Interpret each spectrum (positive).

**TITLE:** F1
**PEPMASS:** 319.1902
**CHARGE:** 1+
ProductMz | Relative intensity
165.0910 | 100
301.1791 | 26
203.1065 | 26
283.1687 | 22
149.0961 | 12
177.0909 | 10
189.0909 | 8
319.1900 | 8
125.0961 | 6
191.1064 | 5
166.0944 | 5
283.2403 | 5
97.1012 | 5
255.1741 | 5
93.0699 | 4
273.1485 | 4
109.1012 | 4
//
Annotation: The ion is C19H27O4+. It comes off at 259 s.
Peak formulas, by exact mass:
- m/z 93.0699 C7H9+
- m/z 97.1012 C7H13+
- m/z 109.1012 C8H13+
- m/z 125.0961 C8H13O+
- m/z 149.0961 C10H13O+
- m/z 165.0910 C10H13O2+
- m/z 177.0909 C11H13O2+
- m/z 189.0909 C12H13O2+
- m/z 191.1064 C12H15O2+
- m/z 203.1065 C13H15O2+
- m/z 255.1741 C18H23O+
- m/z 273.1485 C17H21O3+
- m/z 283.1687 C19H23O2+
- m/z 301.1791 C19H25O3+
- m/z 319.1900 C19H27O4+ precursor

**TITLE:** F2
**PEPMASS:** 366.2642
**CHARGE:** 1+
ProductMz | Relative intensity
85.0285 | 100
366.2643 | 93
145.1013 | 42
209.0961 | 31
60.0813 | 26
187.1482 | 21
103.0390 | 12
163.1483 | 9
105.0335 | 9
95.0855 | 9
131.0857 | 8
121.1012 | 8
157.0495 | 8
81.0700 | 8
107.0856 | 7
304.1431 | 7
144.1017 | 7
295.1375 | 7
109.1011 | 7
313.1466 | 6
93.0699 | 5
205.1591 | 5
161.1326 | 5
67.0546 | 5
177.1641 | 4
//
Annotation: acylcarnitine; CAR 14:3; C21H35NO4; [M+H]+. It comes off at 262 s.
Peak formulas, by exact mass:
- m/z 60.0813 C3H10N+
- m/z 67.0546 C5H7+
- m/z 81.0700 C6H9+
- m/z 85.0285 C4H5O2+
- m/z 93.0699 C7H9+
- m/z 95.0855 C7H11+
- m/z 103.0390 C4H7O3+
- m/z 105.0335 C7H5O+
- m/z 107.0856 C8H11+
- m/z 109.1011 C8H13+
- m/z 121.1012 C9H13+
- m/z 131.0857 C10H11+
- m/z 144.1017 C7H14NO2+
- m/z 145.1013 C11H13+
- m/z 157.0495 C7H9O4+
- m/z 161.1326 C12H17+
- m/z 163.1483 C12H19+
- m/z 177.1641 C13H21+
- m/z 187.1482 C14H19+
- m/z 205.1591 C14H21O+
- m/z 366.2643 C21H36NO4+ precursor

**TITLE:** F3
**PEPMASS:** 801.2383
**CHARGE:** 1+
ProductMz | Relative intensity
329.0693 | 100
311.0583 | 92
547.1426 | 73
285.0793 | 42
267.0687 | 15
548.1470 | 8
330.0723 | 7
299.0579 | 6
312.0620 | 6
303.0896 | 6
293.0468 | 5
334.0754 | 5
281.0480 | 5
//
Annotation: Unassigned. It comes off at 253 s.

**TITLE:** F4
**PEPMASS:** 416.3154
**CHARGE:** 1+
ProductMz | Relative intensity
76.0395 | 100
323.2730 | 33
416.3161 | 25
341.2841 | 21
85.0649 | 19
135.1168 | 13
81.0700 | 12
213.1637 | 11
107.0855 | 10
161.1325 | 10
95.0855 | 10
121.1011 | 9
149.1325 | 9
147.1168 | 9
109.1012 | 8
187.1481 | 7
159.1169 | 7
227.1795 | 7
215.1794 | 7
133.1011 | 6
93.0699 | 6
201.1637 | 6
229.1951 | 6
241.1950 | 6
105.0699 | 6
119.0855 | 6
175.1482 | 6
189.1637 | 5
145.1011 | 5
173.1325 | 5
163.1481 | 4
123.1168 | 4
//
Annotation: The ion is C26H42NO3+. Class: Steroids and steroid derivatives. It comes off at 252 s.
Peak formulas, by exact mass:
- m/z 76.0395 C2H6NO2+
- m/z 81.0700 C6H9+
- m/z 85.0649 C5H9O+
- m/z 93.0699 C7H9+
- m/z 95.0855 C7H11+
- m/z 105.0699 C8H9+
- m/z 107.0855 C8H11+
- m/z 109.1012 C8H13+
- m/z 119.0855 C9H11+
- m/z 121.1011 C9H13+
- m/z 123.1168 C9H15+
- m/z 133.1011 C10H13+
- m/z 135.1168 C10H15+
- m/z 145.1011 C11H13+
- m/z 147.1168 C11H15+
- m/z 149.1325 C11H17+
- m/z 159.1169 C12H15+
- m/z 161.1325 C12H17+
- m/z 163.1481 C12H19+
- m/z 173.1325 C13H17+
- m/z 175.1482 C13H19+
- m/z 187.1481 C14H19+
- m/z 189.1637 C14H21+
- m/z 201.1637 C15H21+
- m/z 213.1637 C16H21+
- m/z 215.1794 C16H23+
- m/z 227.1795 C17H23+
- m/z 229.1951 C17H25+
- m/z 241.1950 C18H25+
- m/z 323.2730 C24H35+
- m/z 341.2841 C24H37O+
- m/z 416.3161 C26H42NO3+ precursor

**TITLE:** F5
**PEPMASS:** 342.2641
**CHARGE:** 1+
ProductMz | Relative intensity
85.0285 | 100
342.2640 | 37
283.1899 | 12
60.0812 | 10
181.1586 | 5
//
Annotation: Lipid: CAR 12:1 (C19H35NO4, [M+H]+). The chain is known only by its carbons and double bonds. It comes off at 264 s.
Peak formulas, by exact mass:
- m/z 60.0812 C3H10N+
- m/z 85.0285 C4H5O2+
- m/z 181.1586 C12H21O+
- m/z 283.1899 C16H27O4+
- m/z 342.2640 C19H36NO4+ precursor

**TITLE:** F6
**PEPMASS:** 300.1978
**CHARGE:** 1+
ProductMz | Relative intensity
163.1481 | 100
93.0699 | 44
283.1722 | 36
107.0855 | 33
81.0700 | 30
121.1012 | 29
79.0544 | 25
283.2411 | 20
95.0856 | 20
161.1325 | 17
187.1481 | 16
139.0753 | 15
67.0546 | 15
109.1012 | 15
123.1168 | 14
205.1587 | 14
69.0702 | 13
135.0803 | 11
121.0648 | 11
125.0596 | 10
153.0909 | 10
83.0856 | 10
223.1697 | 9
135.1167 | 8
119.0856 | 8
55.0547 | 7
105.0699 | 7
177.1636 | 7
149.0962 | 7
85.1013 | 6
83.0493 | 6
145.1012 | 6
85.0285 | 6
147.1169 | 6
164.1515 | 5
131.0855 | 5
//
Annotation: The ion is C16H30NO2S+. It comes off at 256 s.
Peak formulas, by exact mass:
- m/z 55.0547 C4H7+
- m/z 67.0546 C5H7+
- m/z 69.0702 C5H9+
- m/z 79.0544 C6H7+
- m/z 81.0700 C6H9+
- m/z 83.0493 C5H7O+
- m/z 83.0856 C6H11+
- m/z 85.0285 C4H5O2+
- m/z 85.1013 C6H13+
- m/z 93.0699 C7H9+
- m/z 95.0856 C7H11+
- m/z 105.0699 C8H9+
- m/z 107.0855 C8H11+
- m/z 109.1012 C8H13+
- m/z 119.0856 C9H11+
- m/z 121.0648 C8H9O+
- m/z 121.1012 C9H13+
- m/z 123.1168 C9H15+
- m/z 125.0596 C7H9O2+
- m/z 131.0855 C10H11+
- m/z 135.0803 C9H11O+
- m/z 135.1167 C10H15+
- m/z 139.0753 C8H11O2+
- m/z 145.1012 C11H13+
- m/z 147.1169 C11H15+
- m/z 149.0962 C10H13O+
- m/z 153.0909 C9H13O2+
- m/z 161.1325 C12H17+
- m/z 163.1481 C12H19+
- m/z 177.1636 C13H21+
- m/z 187.1481 C14H19+
- m/z 205.1587 C14H21O+
- m/z 223.1697 C14H23O2+
- m/z 283.1722 C16H27O2S+

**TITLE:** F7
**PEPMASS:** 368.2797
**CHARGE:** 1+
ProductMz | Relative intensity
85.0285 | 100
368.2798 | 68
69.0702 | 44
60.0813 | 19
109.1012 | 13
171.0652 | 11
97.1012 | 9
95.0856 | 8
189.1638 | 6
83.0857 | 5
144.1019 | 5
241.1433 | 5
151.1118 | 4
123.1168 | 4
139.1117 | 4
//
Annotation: Lipid: CAR 14:2 (C21H37NO4, [M+H]+). It comes off at 268 s.
Peak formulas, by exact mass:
- m/z 60.0813 C3H10N+
- m/z 69.0702 C5H9+
- m/z 83.0857 C6H11+
- m/z 85.0285 C4H5O2+
- m/z 95.0856 C7H11+
- m/z 97.1012 C7H13+
- m/z 109.1012 C8H13+
- m/z 123.1168 C9H15+
- m/z 139.1117 C9H15O+
- m/z 144.1019 C7H14NO2+
- m/z 151.1118 C10H15O+
- m/z 171.0652 C8H11O4+
- m/z 189.1638 C14H21+
- m/z 241.1433 C13H21O4+
- m/z 368.2798 C21H38NO4+ precursor

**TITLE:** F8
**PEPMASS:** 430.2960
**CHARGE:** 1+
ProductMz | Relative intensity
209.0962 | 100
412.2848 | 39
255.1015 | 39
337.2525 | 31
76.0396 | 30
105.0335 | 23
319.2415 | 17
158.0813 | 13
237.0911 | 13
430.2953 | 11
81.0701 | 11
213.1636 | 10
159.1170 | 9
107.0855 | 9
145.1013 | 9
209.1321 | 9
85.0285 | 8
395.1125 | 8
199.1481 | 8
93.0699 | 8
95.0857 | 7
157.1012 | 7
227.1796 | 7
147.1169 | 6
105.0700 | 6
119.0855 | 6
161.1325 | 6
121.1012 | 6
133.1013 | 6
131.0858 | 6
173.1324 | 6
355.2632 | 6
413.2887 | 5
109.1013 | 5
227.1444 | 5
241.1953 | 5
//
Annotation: Best ion formula, uncertain: C26H40NO4+. It comes off at 257 s.
Peak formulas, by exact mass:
- m/z 76.0396 C2H6NO2+
- m/z 81.0701 C6H9+
- m/z 85.0285 C4H5O2+
- m/z 93.0699 C7H9+
- m/z 95.0857 C7H11+
- m/z 105.0335 C7H5O+
- m/z 105.0700 C8H9+
- m/z 107.0855 C8H11+
- m/z 109.1013 C8H13+
- m/z 119.0855 C9H11+
- m/z 121.1012 C9H13+
- m/z 131.0858 C10H11+
- m/z 133.1013 C10H13+
- m/z 145.1013 C11H13+
- m/z 147.1169 C11H15+
- m/z 157.1012 C12H13+
- m/z 158.0813 C7H12NO3+
- m/z 159.1170 C12H15+
- m/z 161.1325 C12H17+
- m/z 173.1324 C13H17+
- m/z 199.1481 C15H19+
- m/z 209.0962 C15H13O+
- m/z 209.1321 C16H17+
- m/z 213.1636 C16H21+
- m/z 227.1796 C17H23+
- m/z 241.1953 C18H25+
- m/z 319.2415 C24H31+
- m/z 337.2525 C24H33O+
- m/z 355.2632 C24H35O2+
- m/z 412.2848 C26H38NO3+
- m/z 430.2953 C26H40NO4+ precursor

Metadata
Species: Homo sapiens
Acquired on: Q Exactive
Method: C18 positive ESI, Q Exactive
Extract: methanol
Material: urine
Clinical group: healthy
Project: Amerindians UrbanizationGradient
